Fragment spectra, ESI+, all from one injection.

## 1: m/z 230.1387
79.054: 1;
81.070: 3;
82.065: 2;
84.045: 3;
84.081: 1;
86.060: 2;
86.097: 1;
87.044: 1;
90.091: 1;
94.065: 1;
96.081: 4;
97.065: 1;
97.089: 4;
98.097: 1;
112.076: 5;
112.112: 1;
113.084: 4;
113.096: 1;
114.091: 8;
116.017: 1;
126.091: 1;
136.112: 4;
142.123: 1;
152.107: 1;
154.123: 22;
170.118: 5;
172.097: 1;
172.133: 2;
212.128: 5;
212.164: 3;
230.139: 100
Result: The ion is C11H20NO4+. Estimated probability 0.99. Elutes at 61 s.
Peak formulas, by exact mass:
- 79.054 C6H7+
- 81.070 C6H9+
- 82.065 C5H8N+
- 84.045 C4H6NO+
- 84.081 C5H10N+
- 86.060 C4H8NO+
- 86.097 C5H12N+
- 87.044 C4H7O2+
- 90.091 C4H12NO+
- 94.065 C6H8N+
- 96.081 C6H10N+
- 97.065 C6H9O+
- 98.097 C6H12N+
- 112.076 C6H10NO+
- 112.112 C7H14N+
- 113.096 C7H13O+
- 114.091 C6H12NO+
- 126.091 C7H12NO+
- 136.112 C9H14N+ (C2H6O4 lost)
- 142.123 C8H16NO+ (C3H4O3 lost)
- 152.107 C9H14NO+ (C2H6O3 lost)
- 154.123 C9H16NO+ (C2H4O3 lost)
- 170.118 C9H16NO2+ (C2H4O2 lost)
- 172.097 C8H14NO3+ (C3H6O lost)
- 172.133 C9H18NO2+ (C2H2O2 lost)
- 212.128 C11H18NO3+ (H2O lost)
- 230.139 precursor

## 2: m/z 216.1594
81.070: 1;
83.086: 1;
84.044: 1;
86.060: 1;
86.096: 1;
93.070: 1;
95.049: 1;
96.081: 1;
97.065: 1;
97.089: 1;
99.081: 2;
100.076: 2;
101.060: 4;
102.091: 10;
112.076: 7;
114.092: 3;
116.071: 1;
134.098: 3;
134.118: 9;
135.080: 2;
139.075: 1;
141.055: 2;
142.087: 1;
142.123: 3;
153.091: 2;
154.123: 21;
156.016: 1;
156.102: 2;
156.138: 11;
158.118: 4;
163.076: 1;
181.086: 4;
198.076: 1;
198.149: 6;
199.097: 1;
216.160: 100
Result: The ion is C11H22NO3+. Estimated probability 1.00. Elutes at 77 s.
Peak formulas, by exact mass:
- 81.070 C6H9+
- 83.086 C6H11+
- 84.044 C4H6NO+
- 86.060 C4H8NO+
- 86.096 C5H12N+
- 93.070 C7H9+
- 95.049 C6H7O+
- 96.081 C6H10N+
- 97.065 C6H9O+
- 99.081 C6H11O+
- 100.076 C5H10NO+
- 101.060 C5H9O2+
- 102.091 C5H12NO+
- 112.076 C6H10NO+
- 114.092 C6H12NO+
- 116.071 C5H10NO2+
- 134.118 C6H16NO2+ (C5H6O lost)
- 135.080 C9H11O+ (C2H11NO2 lost)
- 139.075 C8H11O2+ (C3H11NO lost)
- 142.087 C7H12NO2+ (C4H10O lost)
- 142.123 C8H16NO+ (C3H6O2 lost)
- 153.091 C9H13O2+ (C2H9NO lost)
- 154.123 C9H16NO+ (C2H6O2 lost)
- 156.102 C8H14NO2+ (C3H8O lost)
- 156.138 C9H18NO+ (C2H4O2 lost)
- 158.118 C8H16NO2+ (C3H6O lost)
- 198.149 C11H20NO2+ (H2O lost)
- 216.160 precursor

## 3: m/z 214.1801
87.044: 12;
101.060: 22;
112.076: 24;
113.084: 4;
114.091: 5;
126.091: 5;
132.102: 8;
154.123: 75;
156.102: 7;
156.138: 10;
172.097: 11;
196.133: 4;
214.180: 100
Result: The ion is C12H24NO2+. Estimated probability 0.98. Elutes at 45 s.
Peak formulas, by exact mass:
- 87.044 C4H7O2+
- 101.060 C5H9O2+
- 112.076 C6H10NO+
- 114.091 C6H12NO+
- 126.091 C7H12NO+ (C5H12O lost)
- 132.102 C6H14NO2+ (C6H10 lost)
- 154.123 C9H16NO+ (C3H8O lost)
- 156.102 C8H14NO2+ (C4H10 lost)
- 156.138 C9H18NO+ (C3H6O lost)
- 214.180 precursor

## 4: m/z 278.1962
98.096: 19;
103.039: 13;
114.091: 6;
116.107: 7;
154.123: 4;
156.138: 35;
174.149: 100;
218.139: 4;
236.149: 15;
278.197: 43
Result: The ion is C13H28NO5+. Estimated probability 0.97. Elutes at 45 s.
Peak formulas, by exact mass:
- 98.096 C6H12N+
- 103.039 C4H7O3+
- 114.091 C6H12NO+
- 116.107 C6H14NO+
- 156.138 C9H18NO+
- 174.149 C9H20NO2+
- 218.139 C10H20NO4+ (C3H8O lost)
- 236.149 C10H22NO5+ (C3H6 lost)
- 278.197 precursor

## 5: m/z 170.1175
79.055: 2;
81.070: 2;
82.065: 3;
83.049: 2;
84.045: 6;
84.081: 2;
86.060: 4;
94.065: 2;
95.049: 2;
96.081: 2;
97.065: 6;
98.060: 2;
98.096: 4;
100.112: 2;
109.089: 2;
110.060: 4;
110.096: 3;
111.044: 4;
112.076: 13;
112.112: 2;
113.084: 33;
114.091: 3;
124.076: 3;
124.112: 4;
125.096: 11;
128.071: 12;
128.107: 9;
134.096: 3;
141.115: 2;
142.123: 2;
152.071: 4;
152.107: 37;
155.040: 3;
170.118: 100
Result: The ion is C9H16NO2+. Estimated probability 1.00. Elutes at 48 s.
Peak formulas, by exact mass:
- 79.055 C6H7+ (C3H9NO2 lost)
- 81.070 C6H9+ (C3H7NO2 lost)
- 82.065 C5H8N+ (C4H8O2 lost)
- 83.049 C5H7O+ (C4H9NO lost)
- 84.045 C4H6NO+ (C5H10O lost)
- 84.081 C5H10N+ (C4H6O2 lost)
- 86.060 C4H8NO+ (C5H8O lost)
- 94.065 C6H8N+ (C3H8O2 lost)
- 95.049 C6H7O+ (C3H9NO lost)
- 96.081 C6H10N+ (C3H6O2 lost)
- 97.065 C6H9O+ (C3H7NO lost)
- 98.060 C5H8NO+ (C4H8O lost)
- 98.096 C6H12N+ (C3H4O2 lost)
- 100.112 C6H14N+ (C3H2O2 lost)
- 110.060 C6H8NO+ (C3H8O lost)
- 110.096 C7H12N+ (C2H4O2 lost)
- 111.044 C6H7O2+ (C3H9N lost)
- 112.076 C6H10NO+ (C3H6O lost)
- 112.112 C7H14N+ (C2H2O2 lost)
- 114.091 C6H12NO+ (C3H4O lost)
- 124.076 C7H10NO+ (C2H6O lost)
- 124.112 C8H14N+ (CH2O2 lost)
- 125.096 C8H13O+ (CH3NO lost)
- 128.071 C6H10NO2+ (C3H6 lost)
- 128.107 C7H14NO+ (C2H2O lost)
- 134.096 C9H12N+ (2 H2O lost)
- 142.123 C8H16NO+ (CO lost)
- 152.107 C9H14NO+ (H2O lost)
- 170.118 precursor

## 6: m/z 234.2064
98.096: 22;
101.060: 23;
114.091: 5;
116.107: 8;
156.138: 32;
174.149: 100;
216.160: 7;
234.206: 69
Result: The ion is C12H28NO3+. Estimated probability 1.00. Elutes at 75 s.
Peak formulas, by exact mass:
- 98.096 C6H12N+
- 101.060 C5H9O2+
- 114.091 C6H12NO+
- 116.107 C6H14NO+
- 156.138 C9H18NO+ (C3H10O2 lost)
- 174.149 C9H20NO2+ (C3H8O lost)
- 234.206 precursor

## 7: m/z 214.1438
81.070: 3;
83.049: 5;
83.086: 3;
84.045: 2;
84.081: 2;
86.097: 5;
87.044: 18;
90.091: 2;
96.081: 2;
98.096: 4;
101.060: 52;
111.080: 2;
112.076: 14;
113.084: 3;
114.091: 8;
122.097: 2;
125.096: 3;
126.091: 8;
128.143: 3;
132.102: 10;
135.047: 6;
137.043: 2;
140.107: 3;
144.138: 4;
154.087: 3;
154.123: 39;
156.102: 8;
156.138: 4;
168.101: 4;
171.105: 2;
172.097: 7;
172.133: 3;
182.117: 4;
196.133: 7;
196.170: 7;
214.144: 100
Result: The ion is C11H20NO3+. Estimated probability 1.00. Elutes at 40 s.
Peak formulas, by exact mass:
- 81.070 C6H9+
- 83.049 C5H7O+
- 83.086 C6H11+
- 84.045 C4H6NO+
- 84.081 C5H10N+
- 86.097 C5H12N+
- 87.044 C4H7O2+
- 90.091 C4H12NO+
- 96.081 C6H10N+
- 98.096 C6H12N+
- 101.060 C5H9O2+
- 111.080 C7H11O+
- 112.076 C6H10NO+
- 114.091 C6H12NO+
- 122.097 C8H12N+ (C3H8O3 lost)
- 125.096 C8H13O+ (C3H7NO2 lost)
- 126.091 C7H12NO+ (C4H8O2 lost)
- 128.143 C8H18N+ (C3H2O3 lost)
- 132.102 C6H14NO2+ (C5H6O lost)
- 140.107 C8H14NO+ (C3H6O2 lost)
- 144.138 C8H18NO+ (C3H2O2 lost)
- 154.087 C8H12NO2+ (C3H8O lost)
- 154.123 C9H16NO+ (C2H4O2 lost)
- 156.102 C8H14NO2+ (C3H6O lost)
- 156.138 C9H18NO+ (C2H2O2 lost)
- 168.101 C9H14NO2+ (C2H6O lost)
- 172.097 C8H14NO3+ (C3H6 lost)
- 172.133 C9H18NO2+ (C2H2O lost)
- 182.117 C10H16NO2+ (CH4O lost)
- 196.133 C11H18NO2+ (H2O lost)
- 214.144 precursor

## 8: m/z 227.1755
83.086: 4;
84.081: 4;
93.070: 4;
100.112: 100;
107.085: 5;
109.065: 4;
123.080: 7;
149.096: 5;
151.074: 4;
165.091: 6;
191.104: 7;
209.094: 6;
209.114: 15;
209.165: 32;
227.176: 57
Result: The ion is C12H23N2O2+. Estimated probability 0.92. Elutes at 53 s.
Peak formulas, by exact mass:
- 83.086 C6H11+
- 84.081 C5H10N+
- 93.070 C7H9+
- 100.112 C6H14N+
- 107.085 C8H11+
- 109.065 C7H9O+
- 123.080 C8H11O+
- 149.096 C10H13O+ (C2H10N2O lost)
- 209.165 C12H21N2O+ (H2O lost)
- 227.176 precursor

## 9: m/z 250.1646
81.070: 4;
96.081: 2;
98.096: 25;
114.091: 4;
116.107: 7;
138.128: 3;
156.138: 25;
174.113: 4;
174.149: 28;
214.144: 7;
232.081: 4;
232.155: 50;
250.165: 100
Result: Ion C11H24NO5+, likely [M+H]+ of C11H23NO5; structure open. Estimated probability 0.89. Elutes at 56 s.
Peak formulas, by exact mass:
- 81.070 C6H9+
- 96.081 C6H10N+
- 98.096 C6H12N+
- 114.091 C6H12NO+
- 116.107 C6H14NO+
- 138.128 C9H16N+
- 156.138 C9H18NO+ (C2H6O4 lost)
- 174.113 C8H16NO3+ (C3H8O2 lost)
- 174.149 C9H20NO2+ (C2H4O3 lost)
- 214.144 C11H20NO3+ (2 H2O lost)
- 232.155 C11H22NO4+ (H2O lost)
- 250.165 precursor

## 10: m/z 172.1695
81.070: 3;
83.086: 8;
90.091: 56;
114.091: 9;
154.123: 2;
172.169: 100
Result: Ion C10H22NO+, likely [M+H]+ of C10H21NO; structure open. Estimated probability 0.97. Elutes at 59 s.
Peak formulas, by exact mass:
- 81.070 C6H9+ (C4H13NO lost)
- 83.086 C6H11+ (C4H11NO lost)
- 90.091 C4H12NO+ (C6H10 lost)
- 114.091 C6H12NO+ (C4H10 lost)
- 172.169 precursor

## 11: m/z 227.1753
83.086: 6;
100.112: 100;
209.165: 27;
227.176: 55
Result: The ion is C12H23N2O2+. Estimated probability 1.00. Elutes at 8 s.
Peak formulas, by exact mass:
- 83.086 C6H11+
- 100.112 C6H14N+
- 209.165 C12H21N2O+ (H2O lost)
- 227.176 precursor

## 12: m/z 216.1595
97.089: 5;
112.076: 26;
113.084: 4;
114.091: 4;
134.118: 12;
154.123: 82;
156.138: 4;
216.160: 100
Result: The ion is C11H22NO3+. Estimated probability 1.00. Elutes at 41 s.
Peak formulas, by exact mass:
- 112.076 C6H10NO+
- 114.091 C6H12NO+
- 134.118 C6H16NO2+ (C5H6O lost)
- 154.123 C9H16NO+ (C2H6O2 lost)
- 156.138 C9H18NO+ (C2H4O2 lost)
- 216.160 precursor

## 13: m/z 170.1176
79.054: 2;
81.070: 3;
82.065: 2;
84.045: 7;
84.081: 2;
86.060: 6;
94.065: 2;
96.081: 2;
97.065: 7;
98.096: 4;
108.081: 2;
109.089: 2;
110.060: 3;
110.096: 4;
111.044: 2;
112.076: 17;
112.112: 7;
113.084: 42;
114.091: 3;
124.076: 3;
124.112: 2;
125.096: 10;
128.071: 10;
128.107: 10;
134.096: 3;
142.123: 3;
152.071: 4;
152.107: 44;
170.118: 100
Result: Ion C9H16NO2+, likely [M+H]+ of C9H15NO2; structure open. Estimated probability 0.85. Elutes at 73 s.
Peak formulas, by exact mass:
- 79.054 C6H7+ (C3H9NO2 lost)
- 81.070 C6H9+ (C3H7NO2 lost)
- 82.065 C5H8N+ (C4H8O2 lost)
- 84.045 C4H6NO+ (C5H10O lost)
- 84.081 C5H10N+ (C4H6O2 lost)
- 86.060 C4H8NO+ (C5H8O lost)
- 94.065 C6H8N+ (C3H8O2 lost)
- 96.081 C6H10N+ (C3H6O2 lost)
- 97.065 C6H9O+ (C3H7NO lost)
- 98.096 C6H12N+ (C3H4O2 lost)
- 108.081 C7H10N+ (C2H6O2 lost)
- 110.060 C6H8NO+ (C3H8O lost)
- 110.096 C7H12N+ (C2H4O2 lost)
- 111.044 C6H7O2+ (C3H9N lost)
- 112.076 C6H10NO+ (C3H6O lost)
- 112.112 C7H14N+ (C2H2O2 lost)
- 114.091 C6H12NO+ (C3H4O lost)
- 124.076 C7H10NO+ (C2H6O lost)
- 124.112 C8H14N+ (CH2O2 lost)
- 125.096 C8H13O+ (CH3NO lost)
- 128.071 C6H10NO2+ (C3H6 lost)
- 128.107 C7H14NO+ (C2H2O lost)
- 134.096 C9H12N+ (2 H2O lost)
- 142.123 C8H16NO+ (CO lost)
- 152.107 C9H14NO+ (H2O lost)
- 170.118 precursor

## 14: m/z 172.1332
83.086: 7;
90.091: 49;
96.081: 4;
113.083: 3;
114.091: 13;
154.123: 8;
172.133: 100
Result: The ion is C9H18NO2+. Estimated probability 1.00. Elutes at 50 s.
Peak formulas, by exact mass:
- 83.086 C6H11+ (C3H7NO2 lost)
- 90.091 C4H12NO+ (C5H6O lost)
- 96.081 C6H10N+ (C3H8O2 lost)
- 114.091 C6H12NO+ (C3H6O lost)
- 154.123 C9H16NO+ (H2O lost)
- 172.133 precursor

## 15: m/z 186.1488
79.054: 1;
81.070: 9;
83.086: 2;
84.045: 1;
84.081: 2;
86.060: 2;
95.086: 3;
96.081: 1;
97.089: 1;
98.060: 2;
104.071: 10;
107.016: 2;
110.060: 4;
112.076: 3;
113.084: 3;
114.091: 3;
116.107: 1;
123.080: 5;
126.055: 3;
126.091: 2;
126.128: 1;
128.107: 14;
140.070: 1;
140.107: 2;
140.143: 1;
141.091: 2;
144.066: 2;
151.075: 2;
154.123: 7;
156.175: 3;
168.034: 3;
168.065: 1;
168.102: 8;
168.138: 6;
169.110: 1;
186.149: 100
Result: The ion is C10H20NO2+. Estimated probability 0.99. Elutes at 61 s.
Peak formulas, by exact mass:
- 79.054 C6H7+
- 81.070 C6H9+
- 83.086 C6H11+
- 84.045 C4H6NO+
- 84.081 C5H10N+
- 86.060 C4H8NO+
- 95.086 C7H11+ (C3H9NO2 lost)
- 96.081 C6H10N+ (C4H10O2 lost)
- 98.060 C5H8NO+ (C5H12O lost)
- 104.071 C4H10NO2+ (C6H10 lost)
- 112.076 C6H10NO+ (C4H10O lost)
- 114.091 C6H12NO+ (C4H8O lost)
- 116.107 C6H14NO+ (C4H6O lost)
- 123.080 C8H11O+ (C2H9NO lost)
- 126.091 C7H12NO+ (C3H8O lost)
- 126.128 C8H16N+ (C2H4O2 lost)
- 128.107 C7H14NO+ (C3H6O lost)
- 140.107 C8H14NO+ (C2H6O lost)
- 140.143 C9H18N+ (CH2O2 lost)
- 141.091 C8H13O2+ (C2H7N lost)
- 154.123 C9H16NO+ (CH4O lost)
- 168.138 C10H18NO+ (H2O lost)
- 186.149 precursor

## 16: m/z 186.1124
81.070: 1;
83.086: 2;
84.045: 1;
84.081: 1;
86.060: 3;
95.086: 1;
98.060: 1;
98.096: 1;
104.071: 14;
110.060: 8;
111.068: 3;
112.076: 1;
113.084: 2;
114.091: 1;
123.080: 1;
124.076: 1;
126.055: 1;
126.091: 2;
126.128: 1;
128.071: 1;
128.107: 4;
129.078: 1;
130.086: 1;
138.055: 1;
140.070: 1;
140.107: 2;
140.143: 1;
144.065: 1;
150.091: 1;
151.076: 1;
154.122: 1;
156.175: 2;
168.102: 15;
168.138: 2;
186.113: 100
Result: The ion is C9H16NO3+. Estimated probability 1.00. Elutes at 46 s.
Peak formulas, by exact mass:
- 81.070 C6H9+
- 83.086 C6H11+
- 84.045 C4H6NO+
- 84.081 C5H10N+
- 86.060 C4H8NO+
- 95.086 C7H11+ (C2H5NO3 lost)
- 98.060 C5H8NO+ (C4H8O2 lost)
- 98.096 C6H12N+ (C3H4O3 lost)
- 104.071 C4H10NO2+ (C5H6O lost)
- 110.060 C6H8NO+ (C3H8O2 lost)
- 112.076 C6H10NO+ (C3H6O2 lost)
- 114.091 C6H12NO+ (C3H4O2 lost)
- 123.080 C8H11O+ (CH5NO2 lost)
- 124.076 C7H10NO+ (C2H6O2 lost)
- 126.055 C6H8NO2+ (C3H8O lost)
- 126.091 C7H12NO+ (C2H4O2 lost)
- 128.071 C6H10NO2+ (C3H6O lost)
- 128.107 C7H14NO+ (C2H2O2 lost)
- 130.086 C6H12NO2+ (C3H4O lost)
- 138.055 C7H8NO2+ (C2H8O lost)
- 140.070 C7H10NO2+ (C2H6O lost)
- 140.107 C8H14NO+ (CH2O2 lost)
- 144.065 C6H10NO3+ (C3H6 lost)
- 150.091 C9H12NO+ (2 H2O lost)
- 151.076 C9H11O2+ (H2O + NH3 lost)
- 168.102 C9H14NO2+ (H2O lost)
- 186.113 precursor

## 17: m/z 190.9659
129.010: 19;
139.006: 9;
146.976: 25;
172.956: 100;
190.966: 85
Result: Ion C7H5Cl2O2+, likely [M+H]+ of C7H4Cl2O2; structure open. Class: Benzene and substituted derivatives. Estimated probability 1.00. Elutes at 8 s.
Peak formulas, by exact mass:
- 146.976 C6H5Cl2+ (CO2 lost)
- 172.956 C7H3Cl2O+ (H2O lost)
- 190.966 precursor
Chance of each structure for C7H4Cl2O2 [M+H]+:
- 2,4-Dichlorobenzoic acid, O=C(O)c1ccc(Cl)cc1Cl (0.30)
- 2,6-dichlorobenzoic acid, O=C(O)c1c(Cl)cccc1Cl (0.10)
- 2,5-dichlorobenzoic acid, O=C(O)c1cc(Cl)ccc1Cl (0.09)
- 3,4-dichlorobenzoic acid, O=C(O)c1ccc(Cl)c(Cl)c1 (0.05)
- 2,3-dichlorobenzoic acid, O=C(O)c1cccc(Cl)c1Cl (0.05)
- other (0.41)

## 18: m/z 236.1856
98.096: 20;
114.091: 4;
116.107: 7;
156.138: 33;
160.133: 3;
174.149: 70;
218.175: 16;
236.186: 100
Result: Ion C11H26NO4+, likely [M+H]+ of C11H25NO4; structure open. Estimated probability 0.99. Elutes at 61 s.
Peak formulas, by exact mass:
- 98.096 C6H12N+
- 114.091 C6H12NO+
- 116.107 C6H14NO+
- 156.138 C9H18NO+ (C2H8O3 lost)
- 160.133 C8H18NO2+ (C3H8O2 lost)
- 174.149 C9H20NO2+ (C2H6O2 lost)
- 218.175 C11H24NO3+ (H2O lost)
- 236.186 precursor
Chance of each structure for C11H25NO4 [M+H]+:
- CC(O)CN(CC(C)O)CC(C)OCCO (0.38)
- other (0.62)

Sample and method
Source given for the study: environmental samples
MS platform: Q Exactive
Study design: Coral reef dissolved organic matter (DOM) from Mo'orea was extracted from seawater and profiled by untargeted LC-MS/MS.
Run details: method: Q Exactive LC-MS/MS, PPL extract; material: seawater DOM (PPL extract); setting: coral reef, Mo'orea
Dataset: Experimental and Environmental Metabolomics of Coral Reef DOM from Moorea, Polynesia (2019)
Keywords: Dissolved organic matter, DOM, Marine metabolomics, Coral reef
